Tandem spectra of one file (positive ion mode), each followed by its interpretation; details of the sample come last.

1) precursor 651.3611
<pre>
264.128 = 0.63
282.138 = 0.52
311.179 = 0.43
339.174 = 0.45
341.188 = 0.70 "C20H25N2O3+"
359.199 = 1.00 "C20H27N2O4+"
360.204 = 0.39
369.183 = 0.47 "C21H25N2O4+"
387.193 = 0.78
482.267 = 0.38
</pre>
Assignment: C32H51N4O10+; most likely C32H50N4O10 as [M+H]+. No structure assigned. Class: Carboxylic acids and derivatives. Observed at 4.1 min.
Possible structures for C32H50N4O10 [M+H]+ (probability): CC(C)CC(NC(=O)C(Cc1ccccc1)NCC(=O)C(O)C(O)C(O)CO)C(=O)NC(CC(C)C)C(=O)N1CCCC1C(=O)O (in silico): 18%; other: 82%

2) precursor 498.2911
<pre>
126.028 = 0.65
184.078 = 0.27 "C12H10NO+"
199.154 = 0.35 "C12H23S+"
208.070 = 0.45
209.138 = 0.27 "C13H21S+"
227.148 = 0.35 "C13H23OS+"
319.247 = 0.35
337.256 = 0.97
462.270 = 1.00 "C26H40NO4S+ (loss of 2 H2O)"
463.273 = 0.41
</pre>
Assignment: Composition C26H44NO6S+; not identified further. Class: Steroids and steroid derivatives. Observed at 4.1 min.

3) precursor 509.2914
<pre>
85.036 = 0.21
126.028 = 0.39
144.108 = 0.13
259.195 = 0.24
297.211 = 0.15
330.177 = 0.13 "C16H28NO4S+"
383.293 = 0.13 "C21H39N2O4+"
384.278 = 0.85 "C21H38NO5+"
385.282 = 0.25
509.291 = 1.00 "C23H45N2O8S+ (precursor)"
</pre>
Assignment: C23H45N2O8S+; most likely C23H44N2O8S as [M+H]+. No structure assigned. Class: Fatty Acyls. Observed at 4.3 min.
Possible structures for C23H44N2O8S [M+H]+ (probability): C[N+](C)(C)CC(CC(=O)[O-])OC(=O)CCCCCCCCCCCCC(=O)NCCS(=O)(=O)O (in silico): 22%; other: 78%

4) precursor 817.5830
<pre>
159.123 = 0.05
337.256 = 0.11 "C24H33O+"
355.267 = 1.00 "C24H35O2+"
356.270 = 0.28
373.277 = 0.64 "C24H37O3+"
374.281 = 0.18
</pre>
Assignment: Ion formula probably C48H81O10+. Observed at 5.0 min.
Possible structures for C24H40O5 [2M+H]+ (probability): cholic acid, CC(CCC(=O)O)C1CCC2C3C(O)CC4CC(O)CCC4(C)C3CC(O)C12C: 30%; other: 70%

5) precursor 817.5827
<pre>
337.256 = 0.04 "C24H33O+"
355.267 = 1.00 "C24H35O2+"
356.270 = 0.28
373.277 = 0.70 "C24H37O3+"
374.281 = 0.20
</pre>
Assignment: Ion formula probably C48H81O10+. Observed at 5.4 min.
Possible structures for C24H40O5 [2M+H]+ (probability): cholic acid, CC(CCC(=O)O)C1CCC2C3C(O)CC4CC(O)CCC4(C)C3CC(O)C12C: 30%; other: 70%

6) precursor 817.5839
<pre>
337.256 = 0.04 "C24H33O+"
355.267 = 1.00 "C24H35O2+"
356.270 = 0.28
373.277 = 0.65 "C24H37O3+"
374.281 = 0.19
</pre>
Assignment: Ion formula probably C48H81O10+. Observed at 5.4 min.
Possible structures for C24H40O5 [2M+H]+ (probability): cholic acid, CC(CCC(=O)O)C1CCC2C3C(O)CC4CC(O)CCC4(C)C3CC(O)C12C: 30%; other: 70%

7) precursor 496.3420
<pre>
86.104 = 0.05
104.113 = 0.19
125.005 = 0.06
184.078 = 1.00 "C12H10NO+"
185.081 = 0.06
313.279 = 0.04
478.334 = 0.04 "C24H49NO6P+ (loss of H2O)"
496.341 = 0.17 "C24H51NO7P+ (precursor)"
</pre>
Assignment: Composition C24H51NO7P+; not identified further. Class: Glycerophospholipids. Observed at 6.6 min.

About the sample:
Source: Mus musculus
Instrument: impact
Preparation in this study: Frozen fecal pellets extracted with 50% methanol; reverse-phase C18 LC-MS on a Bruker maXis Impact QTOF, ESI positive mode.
Sample metadata: treatment: Trypanosoma cruzi infection (CL+Luc); method: LC-MS C18 positive ESI, maXis Impact; infection phase: post; material: feces; extract: 50% methanol; time: day 35 post-infection; health: Chagas disease (infected); latitude and longitude as deposited: 32.84 N, 117.26 W
Tags: Chagas, fecal, Trypanosoma cruzi
Accession: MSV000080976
